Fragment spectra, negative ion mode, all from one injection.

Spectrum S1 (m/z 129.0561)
strong (>30%): 59.0140 [C2H3O2- (loss of C4H6O)] 85.0660 [C5H9O- (loss of CO2)] 93.9097 129.0567 [C6H9O3- precursor]
Interpretation: Composition C6H9O3-; not identified further. RT 211 s. Collision energy 30.

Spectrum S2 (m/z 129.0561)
strong (>30%): 59.0143 [C2H3O2- (loss of C4H6O)] 85.0299 [C4H5O2- (loss of C2H4O)] 85.0662 [C5H9O- (loss of CO2)] 129.0562 [C6H9O3- precursor]
Interpretation: Composition C6H9O3-; not identified further. RT 219 s. Collision energy 30.

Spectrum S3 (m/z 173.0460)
strong (>30%): 85.0298 [C4H5O2- (loss of C3H4O3)] 111.0455 [C6H7O2- (loss of CH2O3)] 129.0197 [C5H5O4- (loss of C2H4O)] 129.0561 [C6H9O3- (loss of CO2)] 173.0459 [C7H9O5- precursor]
medium (5-30%): 59.0140 [C2H3O2-] 85.0662 101.0247 [C4H5O3- (loss of C3H4O2)] 145.0511 154.9478
Interpretation: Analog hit: 3-Hydroxyglutaric acid | O=C(O)CC(O)CC(=O)O | [M-H]- | delta +26.0157 | +C2H2. Formula C7H10O5, [M-H]-. Treat the relationship as a lead only. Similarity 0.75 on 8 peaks. RT 214 s. Collision energy 30.

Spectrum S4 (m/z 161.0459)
strong (>30%): 59.0142 [C2H3O2-] 73.0297 [C3H5O2- (loss of C3H4O3)]
medium (5-30%): 73.0255 125.0912 132.9819 143.9250
Interpretation: Composition C6H9O5-; not identified further. RT 210 s. Collision energy 30.
Candidates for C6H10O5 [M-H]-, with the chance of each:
  2-deoxy-glucono-1,5-lactone, O=C1CC(O)C(O)C(CO)O1 (20%)
  2,3-dihydroxy-3-(1-oxopropan-2-yloxy)propanal, CC(C=O)OC(O)C(O)C=O (9%)
  1,3,4-trihydroxyhexane-2,5-dione, CC(=O)C(O)C(O)C(=O)CO (8%)
  other (63%)

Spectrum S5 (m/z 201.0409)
strong (>30%): 111.0093 [C5H3O3- (loss of C3H6O3)] 201.0409 [C8H9O6- precursor]
medium (5-30%): 59.0142 [C2H3O2-] 85.0298 [C4H5O2-] 109.0296 [C6H5O2- (loss of C2H4O4)] 121.0305 [C7H5O2- (loss of CH4O4)] 129.0201 [C5H5O4- (loss of C3H4O2)]
weak (<5%): 56.8974
Interpretation: Composition C8H9O6-; not identified further. RT 222 s. Collision energy 30.

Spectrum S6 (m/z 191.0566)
strong (>30%): 101.0247 [C4H5O3- (loss of C3H6O3)] 129.0197 [C5H5O4- (loss of C2H6O2)] 173.0255 173.0463 [C7H9O5- (loss of H2O)] 191.0572 [C7H11O6- precursor]
medium (5-30%): 129.0558 [C6H9O3- (loss of CH2O3)] 145.0303 147.0306 [C5H7O5- (loss of C2H4O)] 147.0459 163.0410
Interpretation: Composition C7H11O6-; not identified further. RT 222 s. Collision energy 30.

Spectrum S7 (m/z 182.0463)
strong (>30%): 138.0207 [C6H4NO3- (loss of C2H4O)] 138.0568 [C7H8NO2- (loss of CO2)]
medium (5-30%): 93.9569
Interpretation: C8H8NO4-; most likely C8H9NO4 as [M-H]-. No structure assigned. RT 224 s. Collision energy 30.
Candidates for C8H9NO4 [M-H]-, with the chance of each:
  Dihydroxyphenylglycine, NC(C(=O)O)c1cc(O)cc(O)c1 (38%)
  other (62%)

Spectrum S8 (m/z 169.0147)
strong (>30%): 125.0248 [C6H5O3- (loss of CO2)] 169.0147 [C7H5O5- precursor]
weak (<5%): 79.0396 88.9975
Interpretation: Composition C7H5O5-; not identified further. RT 224 s. Collision energy 30.

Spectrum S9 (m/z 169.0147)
strong (>30%): 125.0250 [C6H5O3- (loss of CO2)] 169.0148 [C7H5O5- precursor]
medium (5-30%): 99.0152 153.1834
Interpretation: C7H5O5-; most likely C7H6O5 as [M-H]-. No structure assigned. RT 220 s. Collision energy 30.
Candidates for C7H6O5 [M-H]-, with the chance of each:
  Phloroglucinol carboxylic acid, O=C(O)c1c(O)cc(O)cc1O (30%)
  Gallic acid, O=C(O)c1cc(O)c(O)c(O)c1 (13%)
  5-hydroxy-2-methyl-4-oxopyran-3-carboxylic acid, Cc1occ(O)c(=O)c1C(=O)O (4%)
  other (53%)

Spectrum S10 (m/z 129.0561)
strong (>30%): 57.0350 [C3H5O- (loss of C3H4O2)] 59.0140 [C2H3O2- (loss of C4H6O)] 85.0662 [C5H9O- (loss of CO2)] 105.8806 111.0457 [C6H7O2- (loss of H2O)] 129.0562 [C6H9O3- precursor]
Interpretation: Composition C6H9O3-; not identified further. RT 215 s. Collision energy 30.

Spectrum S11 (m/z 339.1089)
strong (>30%): 159.0451 [C10H7O2-]
medium (5-30%): 54.9784 59.0141 [C2H3O2-] 61.0491 71.0142 [C3H3O2-] 89.0249 [C3H5O3-] 100.0396 135.1389
Interpretation: C16H19O8-; most likely C16H20O8 as [M-H]-. No structure assigned. RT 209 s. Collision energy 30.

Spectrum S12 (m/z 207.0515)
strong (>30%): 48.9958 62.9936 73.0300 [C3H5O2-] 113.9881 161.0460 [C6H9O5- (loss of CH2O2)]
Interpretation: Composition C7H11O7-; not identified further. RT 211 s. Collision energy 30.

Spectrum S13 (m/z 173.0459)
strong (>30%): 85.0297 [C4H5O2- (loss of C3H4O3)] 111.0455 [C6H7O2- (loss of CH2O3)] 129.0198 [C5H5O4- (loss of C2H4O)] 129.0561 [C6H9O3- (loss of CO2)] 173.0459 [C7H9O5- precursor]
medium (5-30%): 59.0140 [C2H3O2-] 85.0661 [C5H9O- (loss of C2O4)] 101.0247 [C4H5O3- (loss of C3H4O2)] 145.0510 [C6H9O4- (loss of CO)] 154.9477
Interpretation: Composition C7H9O5-; not identified further. RT 210 s. Collision energy 30.

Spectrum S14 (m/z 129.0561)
strong (>30%): 57.0347 [C3H5O- (loss of C3H4O2)] 59.0142 [C2H3O2- (loss of C4H6O)] 129.0568 [C6H9O3- precursor]
Interpretation: Composition C6H9O3-; not identified further. RT 224 s. Collision energy 30.

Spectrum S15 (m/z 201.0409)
strong (>30%): 111.0091 [C5H3O3- (loss of C3H6O3)] 201.0410 [C8H9O6- precursor]
medium (5-30%): 59.0141 [C2H3O2-] 97.0300 [C5H5O2-] 121.0300 [C7H5O2- (loss of CH4O4)] 129.0199 [C5H5O4- (loss of C3H4O2)]
weak (<5%): 112.9320
Interpretation: Composition C8H9O6-; not identified further. RT 217 s. Collision energy 30.

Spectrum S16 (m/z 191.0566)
strong (>30%): 101.0246 [C4H5O3- (loss of C3H6O3)] 129.0197 [C5H5O4- (loss of C2H6O2)] 129.0561 [C6H9O3- (loss of CH2O3)] 173.0461 [C7H9O5- (loss of H2O)] 191.0564 [C7H11O6- precursor]
medium (5-30%): 85.0299 [C4H5O2-] 89.0249 [C3H5O3-] 103.0409 [C4H7O3- (loss of C3H4O3)] 145.0515 [C6H9O4- (loss of CH2O2)] 147.0304 [C5H7O5- (loss of C2H4O)]
Interpretation: Composition C7H11O6-; not identified further. RT 213 s. Collision energy 30.

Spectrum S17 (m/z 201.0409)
strong (>30%): 111.0092 [C5H3O3- (loss of C3H6O3)] 121.0298 [C7H5O2- (loss of CH4O4)] 201.0410 [C8H9O6- precursor]
medium (5-30%): 59.0142 [C2H3O2-] 85.0298 [C4H5O2-] 97.0304 [C5H5O2-] 109.0298 [C6H5O2- (loss of C2H4O4)] 129.0199 [C5H5O4- (loss of C3H4O2)] 139.1132 157.1237
Interpretation: Composition C8H9O6-; not identified further. RT 213 s. Collision energy 30.

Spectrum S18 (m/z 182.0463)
strong (>30%): 138.0567 [C7H8NO2- (loss of CO2)]
medium (5-30%): 80.9696 152.0965 182.0458 [C8H8NO4- precursor]
Interpretation: C8H8NO4-; most likely C8H9NO4 as [M-H]-. No structure assigned. RT 216 s. Collision energy 30.
Candidates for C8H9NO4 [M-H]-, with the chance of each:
  Dihydroxyphenylglycine, NC(C(=O)O)c1cc(O)cc(O)c1 (30%)
  other (70%)

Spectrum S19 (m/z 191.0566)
strong (>30%): 101.0248 [C4H5O3- (loss of C3H6O3)] 129.0198 [C5H5O4- (loss of C2H6O2)] 129.0559 [C6H9O3- (loss of CH2O3)] 173.0458 [C7H9O5- (loss of H2O)] 191.0565 [C7H11O6- precursor]
medium (5-30%): 85.0299 [C4H5O2-] 89.0249 [C3H5O3-] 103.0406 [C4H7O3- (loss of C3H4O3)] 145.0508 [C6H9O4- (loss of CH2O2)] 147.0306 [C5H7O5- (loss of C2H4O)]
Interpretation: Composition C7H11O6-; not identified further. RT 218 s. Collision energy 30.

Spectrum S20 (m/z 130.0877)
strong (>30%): 130.0877 [C6H12NO2- precursor]
medium (5-30%): 59.0140 [C2H3O2- (loss of C4H9N)] 85.0660 [C5H9O- (loss of CH3NO)] 88.0408 [C3H6NO2- (loss of C3H6)] 102.9891
weak (<5%): 57.0347 [C3H5O- (loss of C3H7NO)] 61.9885 68.9980 [C3HO2- (loss of C3H11N)] 73.0300 [C3H5O2- (loss of C3H7N)] 112.0408
Interpretation: Composition C6H12NO2-; not identified further. RT 212 s. Collision energy 30.

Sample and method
Sample origin: Thermus thermophilus
Acquired on: Thermo Orbitrap Exploris 120
Material: sterilized milk culture
Strain: isolate AR1
Group: thermophile
Treatment: thermophilic isolate inoculated, 55 C for 48 hours
Method: negative ion mode
Sample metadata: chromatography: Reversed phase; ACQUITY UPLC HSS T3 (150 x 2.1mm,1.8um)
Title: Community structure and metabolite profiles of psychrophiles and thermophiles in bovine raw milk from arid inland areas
